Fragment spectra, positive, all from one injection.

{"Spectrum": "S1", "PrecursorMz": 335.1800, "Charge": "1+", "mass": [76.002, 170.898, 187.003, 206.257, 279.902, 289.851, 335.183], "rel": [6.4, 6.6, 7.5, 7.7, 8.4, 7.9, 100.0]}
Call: Not annotated. Eluted at 301 s.

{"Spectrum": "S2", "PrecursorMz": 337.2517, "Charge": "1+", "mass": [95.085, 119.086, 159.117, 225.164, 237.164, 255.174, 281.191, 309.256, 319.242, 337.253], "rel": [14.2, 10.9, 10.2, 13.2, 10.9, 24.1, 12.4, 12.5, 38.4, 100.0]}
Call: Ion formula C24H33O+; adduct and structure open. Estimated probability 1.00. Eluted at 308 s.

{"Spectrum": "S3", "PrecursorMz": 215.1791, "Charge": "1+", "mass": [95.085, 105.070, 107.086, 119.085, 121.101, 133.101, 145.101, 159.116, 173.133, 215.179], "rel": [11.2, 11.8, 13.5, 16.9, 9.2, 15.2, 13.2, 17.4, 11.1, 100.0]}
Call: Ion formula C16H23+; adduct and structure open. Estimated probability 1.00. Eluted at 325 s.

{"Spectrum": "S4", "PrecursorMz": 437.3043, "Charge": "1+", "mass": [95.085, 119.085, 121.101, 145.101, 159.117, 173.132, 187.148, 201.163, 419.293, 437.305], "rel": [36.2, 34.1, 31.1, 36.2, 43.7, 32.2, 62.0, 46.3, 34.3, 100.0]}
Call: Ion formula C29H41O3+; adduct and structure open. Estimated probability 1.00. Eluted at 323 s.

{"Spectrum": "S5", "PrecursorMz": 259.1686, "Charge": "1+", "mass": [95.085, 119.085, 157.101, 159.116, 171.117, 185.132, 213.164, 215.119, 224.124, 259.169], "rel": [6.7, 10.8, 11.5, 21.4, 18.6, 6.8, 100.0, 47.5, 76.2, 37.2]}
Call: Ion formula C17H23O2+; adduct and structure open. Estimated probability 1.00. Eluted at 326 s.

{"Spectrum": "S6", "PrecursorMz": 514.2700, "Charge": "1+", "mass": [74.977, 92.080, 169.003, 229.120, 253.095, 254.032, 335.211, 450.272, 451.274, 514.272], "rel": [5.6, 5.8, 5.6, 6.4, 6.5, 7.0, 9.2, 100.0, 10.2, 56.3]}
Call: Unknown. Eluted at 315 s.

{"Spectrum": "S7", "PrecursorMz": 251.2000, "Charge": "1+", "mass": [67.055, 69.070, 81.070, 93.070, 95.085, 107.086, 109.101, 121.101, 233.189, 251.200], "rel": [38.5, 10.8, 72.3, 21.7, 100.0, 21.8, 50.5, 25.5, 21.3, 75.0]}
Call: Main product ions: 95.085 C7H11+, 81.070 C6H9+. Ion formula C16H27O2+; adduct and structure open. Class: Fatty Acyls. Estimated probability 1.00. Eluted at 333 s.

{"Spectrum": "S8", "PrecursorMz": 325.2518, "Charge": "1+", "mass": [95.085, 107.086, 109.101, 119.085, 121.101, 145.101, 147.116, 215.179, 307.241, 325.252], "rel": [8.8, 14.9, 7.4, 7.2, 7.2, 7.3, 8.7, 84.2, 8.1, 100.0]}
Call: Fragments: 215.179 C16H23+, 107.086 C8H11+, 95.085 C7H11+. Ion formula C23H33O+; adduct and structure open. Estimated probability 0.99. Eluted at 325 s.

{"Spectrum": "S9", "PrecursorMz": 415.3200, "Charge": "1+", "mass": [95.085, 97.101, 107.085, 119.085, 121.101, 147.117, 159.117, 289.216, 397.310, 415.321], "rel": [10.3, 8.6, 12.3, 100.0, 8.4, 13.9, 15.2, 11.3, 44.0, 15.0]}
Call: Peaks explained: 397.310 C27H41O2+, 289.216 C19H29O2+, 159.117 C12H15+, 147.117 C11H15+, 119.085 C9H11+, 107.085 C8H11+. Ion formula C27H43O3+; adduct and structure open. Estimated probability 1.00. Eluted at 318 s.

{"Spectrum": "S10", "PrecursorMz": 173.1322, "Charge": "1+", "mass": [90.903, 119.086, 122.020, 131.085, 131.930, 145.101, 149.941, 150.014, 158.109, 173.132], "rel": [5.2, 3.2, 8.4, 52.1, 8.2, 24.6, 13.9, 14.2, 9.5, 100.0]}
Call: Peaks explained: 145.101 C11H13+, 131.085 C10H11+. Ion formula C13H17+; adduct and structure open. Estimated probability 1.00. Eluted at 299 s.
Candidates, with the chance of each: 1,4,4-trimethyl-2,3-dihydronaphthalen-1-ol, CC1(C)CCC(C)(O)c2ccccc21 as [M+H-H2O]+ 18%; 1,1,6-Trimethyl-1,2-dihydronaphthalene, Cc1ccc2c(c1)C=CCC2(C)C as [M+H]+ 6%; 2-(5,6,7,8-tetrahydronaphthalen-2-yl)propan-2-ol, CC(C)(O)c1ccc2c(c1)CCCC2 as [M+H-H2O]+ 5%; none of these 71%

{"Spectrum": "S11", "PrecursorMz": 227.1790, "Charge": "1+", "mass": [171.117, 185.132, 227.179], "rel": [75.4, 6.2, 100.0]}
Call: Ion formula C17H23+; adduct and structure open. Estimated probability 0.99. Eluted at 299 s.

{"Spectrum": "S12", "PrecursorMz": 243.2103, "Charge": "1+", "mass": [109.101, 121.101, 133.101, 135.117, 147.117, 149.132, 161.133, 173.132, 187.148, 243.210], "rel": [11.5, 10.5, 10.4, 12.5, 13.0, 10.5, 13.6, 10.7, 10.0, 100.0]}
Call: Ion formula C18H27+; adduct and structure open. Estimated probability 1.00. Eluted at 320 s.

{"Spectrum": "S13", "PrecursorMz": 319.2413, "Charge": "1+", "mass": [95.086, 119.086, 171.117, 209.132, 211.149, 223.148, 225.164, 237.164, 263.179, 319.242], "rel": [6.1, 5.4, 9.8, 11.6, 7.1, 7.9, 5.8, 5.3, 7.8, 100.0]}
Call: Main product ions: 209.132 C16H17+, 171.117 C13H15+. Ion formula C24H31+; adduct and structure open. Estimated probability 0.90. Eluted at 325 s.

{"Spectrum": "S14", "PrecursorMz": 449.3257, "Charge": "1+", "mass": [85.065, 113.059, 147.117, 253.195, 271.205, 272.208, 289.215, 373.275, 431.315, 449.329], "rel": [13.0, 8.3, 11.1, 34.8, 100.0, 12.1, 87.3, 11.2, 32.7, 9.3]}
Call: Fragment formulas: 431.315 C27H43O4+, 289.215 C19H29O2+, 271.205 C19H27O+, 85.065 C5H9O+. C27H45O5+; most likely C27H44O5 as [M+H]+. No structure assigned. Estimated probability 0.99. Eluted at 314 s.

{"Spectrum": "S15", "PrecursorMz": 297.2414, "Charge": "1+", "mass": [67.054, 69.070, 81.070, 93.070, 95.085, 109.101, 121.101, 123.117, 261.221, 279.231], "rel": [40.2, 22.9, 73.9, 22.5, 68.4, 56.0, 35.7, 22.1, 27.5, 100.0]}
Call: Peaks explained: 279.231 C18H31O2+, 121.101 C9H13+, 109.101 C8H13+, 95.085 C7H11+, 81.070 C6H9+, 67.054 C5H7+. Ion formula C18H33O3+; adduct and structure open. Estimated probability 1.00. Eluted at 303 s.

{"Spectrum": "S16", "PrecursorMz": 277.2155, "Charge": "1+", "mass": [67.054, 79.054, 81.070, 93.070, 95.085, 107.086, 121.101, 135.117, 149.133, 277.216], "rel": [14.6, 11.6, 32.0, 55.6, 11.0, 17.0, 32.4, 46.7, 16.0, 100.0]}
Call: Fragment formulas: 149.133 C11H17+, 135.117 C10H15+, 121.101 C9H13+, 107.086 C8H11+, 93.070 C7H9+, 81.070 C6H9+. Ion formula C18H29O2+; adduct and structure open. Estimated probability 1.00. Eluted at 316 s.

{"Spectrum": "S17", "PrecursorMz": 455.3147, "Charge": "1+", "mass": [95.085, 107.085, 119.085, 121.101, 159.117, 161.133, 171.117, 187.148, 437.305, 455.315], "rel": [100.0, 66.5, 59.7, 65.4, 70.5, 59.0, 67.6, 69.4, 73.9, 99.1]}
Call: Ion formula C29H43O4+; adduct and structure open. Estimated probability 1.00. Eluted at 323 s.

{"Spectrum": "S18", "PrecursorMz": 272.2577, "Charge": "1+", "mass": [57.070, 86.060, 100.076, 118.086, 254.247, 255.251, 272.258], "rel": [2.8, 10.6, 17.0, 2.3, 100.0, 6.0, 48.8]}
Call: Assigned ions: 254.247 C16H32NO+, 100.076 C5H10NO+, 86.060 C4H8NO+. C16H34NO2+; most likely C16H33NO2 as [M+H]+. No structure assigned. Estimated probability 0.81. Eluted at 310 s.
Candidates for C16H33NO2 [M+H]+, with the chance of each: CCCCCCCCCCCCN1CCOC(O)C1 (in silico) 11%; none of these 89%

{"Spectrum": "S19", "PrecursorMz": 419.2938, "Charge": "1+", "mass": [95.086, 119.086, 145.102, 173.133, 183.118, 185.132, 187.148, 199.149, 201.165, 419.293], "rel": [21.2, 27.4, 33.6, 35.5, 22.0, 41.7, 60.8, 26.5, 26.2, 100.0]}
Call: Fragments: 199.149 C15H19+, 187.148 C14H19+, 185.132 C14H17+, 145.102 C11H13+, 119.086 C9H11+, 95.086 C7H11+. Ion formula C29H39O2+; adduct and structure open. Estimated probability 0.91. Eluted at 323 s.

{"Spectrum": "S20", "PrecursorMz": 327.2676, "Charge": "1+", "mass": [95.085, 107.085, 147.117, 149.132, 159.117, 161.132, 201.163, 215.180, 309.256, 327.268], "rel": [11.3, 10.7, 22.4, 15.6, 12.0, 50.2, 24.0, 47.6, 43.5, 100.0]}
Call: Assigned ions: 215.180 C16H23+, 161.132 C12H17+. Ion formula C23H35O+; adduct and structure open. Estimated probability 0.98. Eluted at 312 s.

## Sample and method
Species: Mus musculus
Mass spectrometer: Q Exactive
Strain: C57BL/6N
Method: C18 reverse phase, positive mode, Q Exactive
Extract: methanol-water (1:1)
Material: stool
Sleep: sleep deprivation
Latitude and longitude as deposited: 42.06 N, 87.67 W
Time: surgery
Treatment: BBS (control)
Data set: ONR Primary - Stool
Accession: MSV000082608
